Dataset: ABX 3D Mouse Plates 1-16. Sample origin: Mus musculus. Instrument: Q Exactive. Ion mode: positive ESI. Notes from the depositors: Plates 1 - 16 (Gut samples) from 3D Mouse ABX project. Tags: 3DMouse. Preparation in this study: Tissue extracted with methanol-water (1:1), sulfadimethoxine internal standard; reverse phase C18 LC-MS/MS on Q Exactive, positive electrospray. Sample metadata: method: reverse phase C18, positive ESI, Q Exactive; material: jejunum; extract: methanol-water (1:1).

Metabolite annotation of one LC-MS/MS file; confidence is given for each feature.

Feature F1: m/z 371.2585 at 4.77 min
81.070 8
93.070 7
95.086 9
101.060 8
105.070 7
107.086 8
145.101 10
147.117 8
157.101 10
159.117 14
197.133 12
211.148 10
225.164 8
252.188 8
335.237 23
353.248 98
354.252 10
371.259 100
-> Ion formula C24H35O3+; adduct and structure open.
Annotated peaks: 81.070 = C6H9+; 93.070 = C7H9+; 95.086 = C7H11+; 101.060 = C5H9O2+; 105.070 = C8H9+; 107.086 = C8H11+; 145.101 = C11H13+; 147.117 = C11H15+; 157.101 = C12H13+; 159.117 = C12H15+; 197.133 = C15H17+; 211.148 = C16H19+; 225.164 = C17H21+; 335.237 = C24H31O+; 353.248 = C24H33O2+; 371.259 = C24H35O3+ (precursor)

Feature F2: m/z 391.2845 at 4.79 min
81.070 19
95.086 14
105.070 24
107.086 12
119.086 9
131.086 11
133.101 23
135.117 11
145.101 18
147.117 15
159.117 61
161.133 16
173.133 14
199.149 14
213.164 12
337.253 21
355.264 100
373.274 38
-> Likely formula C24H38O4 ([M+H]+, ion C24H39O4+).
Annotated peaks: 81.070 = C6H9+; 95.086 = C7H11+; 105.070 = C8H9+; 107.086 = C8H11+; 119.086 = C9H11+; 131.086 = C10H11+; 133.101 = C10H13+; 135.117 = C10H15+; 145.101 = C11H13+; 147.117 = C11H15+; 159.117 = C12H15+; 161.133 = C12H17+; 173.133 = C13H17+; 199.149 = C15H19+; 213.164 = C16H21+; 337.253 = C24H33O+; 355.264 = C24H35O2+; 373.274 = C24H37O3+
Ranked candidates for C24H38O4 [M+H]+: CC(CCC(=O)O)C1CCC2C3CC(=O)C4CC(O)CCC4(C)C3CCC12C: 0.09; 3beta,7beta-Dihydroxychol-5-en-24-oic Acid, CC(CCC(=O)O)C1CCC2C3C(O)C=C4CC(O)CCC4(C)C3CCC12C: 0.05; none of these: 0.86

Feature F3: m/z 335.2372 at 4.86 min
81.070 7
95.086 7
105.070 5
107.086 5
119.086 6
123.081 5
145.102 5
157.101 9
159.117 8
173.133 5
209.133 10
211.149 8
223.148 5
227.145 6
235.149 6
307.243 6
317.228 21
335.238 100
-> Tentative composition C24H31O+. May be an in-source fragment.
Annotated peaks: 81.070 = C6H9+; 95.086 = C7H11+; 105.070 = C8H9+; 107.086 = C8H11+; 119.086 = C9H11+; 123.081 = C8H11O+; 145.102 = C11H13+; 157.101 = C12H13+; 159.117 = C12H15+; 173.133 = C13H17+; 209.133 = C16H17+; 211.149 = C16H19+; 223.148 = C17H19+; 235.149 = C18H19+; 307.243 = C23H31+; 317.228 = C24H29+; 335.238 = C24H31O+ (precursor)

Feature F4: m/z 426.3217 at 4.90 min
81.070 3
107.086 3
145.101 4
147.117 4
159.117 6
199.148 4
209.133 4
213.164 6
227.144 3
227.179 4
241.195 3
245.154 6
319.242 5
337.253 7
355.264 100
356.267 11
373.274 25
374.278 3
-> [M+NH4]+ of cholic acid (C24H40O5); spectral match. CC(CCC(=O)O)C1CCC2C3C(O)CC4CC(O)CCC4(C)C3CC(O)C12C Regioisomers cannot be ruled out by MS2.
Annotated peaks: 81.070 = C6H9+; 107.086 = C8H11+; 145.101 = C11H13+; 147.117 = C11H15+; 159.117 = C12H15+; 199.148 = C15H19+; 209.133 = C16H17+; 213.164 = C16H21+; 227.144 = C16H19O+; 227.179 = C17H23+; 337.253 = C24H33O+; 355.264 = C24H35O2+; 373.274 = C24H37O3+

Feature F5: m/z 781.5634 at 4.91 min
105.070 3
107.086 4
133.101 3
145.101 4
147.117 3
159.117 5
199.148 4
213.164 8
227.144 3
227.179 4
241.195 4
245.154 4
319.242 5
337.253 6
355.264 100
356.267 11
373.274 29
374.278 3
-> Ion formula C48H77O8+; adduct and structure open.
Annotated peaks: 145.101 = C11H13+; 159.117 = C12H15+; 199.148 = C15H19+; 213.164 = C16H21+; 245.154 = C16H21O2+; 319.242 = C24H31+; 337.253 = C24H33O+; 355.264 = C24H35O2+; 373.274 = C24H37O3+
Ranked candidates for C24H38O4 [2M+H]+: Apocholic acid, CC(CCC(=O)O)C1CCC2=C3CCC4CC(O)CCC4(C)C3CC(O)C21C: 0.30; 7alpha,12alpha-Dihydroxy-5beta-chol-3-en-24-oic Acid, CC(CCC(=O)O)C1CCC2C3C(O)CC4C=CCCC4(C)C3CC(O)C12C: 0.04; none of these: 0.66

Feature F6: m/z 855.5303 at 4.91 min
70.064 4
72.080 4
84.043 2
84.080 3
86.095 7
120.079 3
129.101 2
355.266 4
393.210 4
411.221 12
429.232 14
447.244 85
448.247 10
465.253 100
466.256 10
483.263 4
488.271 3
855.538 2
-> Unassigned.

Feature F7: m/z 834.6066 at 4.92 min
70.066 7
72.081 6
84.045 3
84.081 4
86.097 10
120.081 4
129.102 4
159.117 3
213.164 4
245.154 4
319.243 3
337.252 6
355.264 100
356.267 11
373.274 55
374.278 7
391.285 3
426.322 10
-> Ion formula C48H84NO10+; adduct and structure open.
Annotated peaks: 213.164 = C16H21+; 245.154 = C16H21O2+; 337.252 = C24H33O+; 355.264 = C24H35O2+; 373.274 = C24H37O3+; 426.322 = C24H44NO5+

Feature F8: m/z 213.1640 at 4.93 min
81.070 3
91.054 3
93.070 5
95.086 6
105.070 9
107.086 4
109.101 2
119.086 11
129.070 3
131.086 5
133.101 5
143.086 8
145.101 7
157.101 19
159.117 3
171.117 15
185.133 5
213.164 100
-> Ion formula C16H21+; adduct and structure open.
Annotated peaks: 81.070 = C6H9+; 91.054 = C7H7+; 93.070 = C7H9+; 95.086 = C7H11+; 105.070 = C8H9+; 107.086 = C8H11+; 109.101 = C8H13+; 119.086 = C9H11+; 129.070 = C10H9+; 131.086 = C10H11+; 133.101 = C10H13+; 143.086 = C11H11+; 145.101 = C11H13+; 157.101 = C12H13+; 159.117 = C12H15+; 171.117 = C13H15+; 185.133 = C14H17+; 213.164 = C16H21+ (precursor)

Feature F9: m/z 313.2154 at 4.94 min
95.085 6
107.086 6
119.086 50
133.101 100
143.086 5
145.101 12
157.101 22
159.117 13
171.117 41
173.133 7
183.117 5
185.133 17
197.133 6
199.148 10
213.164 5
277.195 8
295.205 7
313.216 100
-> Tentative composition C21H29O2+.
Annotated peaks: 95.085 = C7H11+; 107.086 = C8H11+; 119.086 = C9H11+; 133.101 = C10H13+; 143.086 = C11H11+; 145.101 = C11H13+; 157.101 = C12H13+; 159.117 = C12H15+; 171.117 = C13H15+; 173.133 = C13H17+; 183.117 = C14H15+; 185.133 = C14H17+; 197.133 = C15H17+; 199.148 = C15H19+; 213.164 = C16H21+; 277.195 = C21H25+; 295.205 = C21H27O+; 313.216 = C21H29O2+ (precursor)

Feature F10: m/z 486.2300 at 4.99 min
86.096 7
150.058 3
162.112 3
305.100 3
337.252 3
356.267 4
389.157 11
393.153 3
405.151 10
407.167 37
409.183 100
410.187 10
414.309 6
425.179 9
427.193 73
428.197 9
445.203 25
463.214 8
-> Unknown.

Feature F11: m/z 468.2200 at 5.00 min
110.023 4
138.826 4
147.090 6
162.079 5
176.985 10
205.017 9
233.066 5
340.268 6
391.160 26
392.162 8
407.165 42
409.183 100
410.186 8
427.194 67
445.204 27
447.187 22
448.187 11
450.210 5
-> No annotation.

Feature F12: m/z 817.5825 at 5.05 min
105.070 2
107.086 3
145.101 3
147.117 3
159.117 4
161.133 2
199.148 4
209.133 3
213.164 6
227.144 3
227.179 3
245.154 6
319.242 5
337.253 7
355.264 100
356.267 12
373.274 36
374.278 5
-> Ion formula C48H81O10+; adduct and structure open.
Annotated peaks: 159.117 = C12H15+; 213.164 = C16H21+; 245.154 = C16H21O2+; 319.242 = C24H31+; 337.253 = C24H33O+; 355.264 = C24H35O2+; 373.274 = C24H37O3+
Ranked candidates for C24H40O5 [2M+H]+: Muricholic acid, CC(CCC(=O)O)C1CCC2C3C(O)C(O)C4CC(O)CCC4(C)C3CCC12C: 0.30; none of these: 0.70
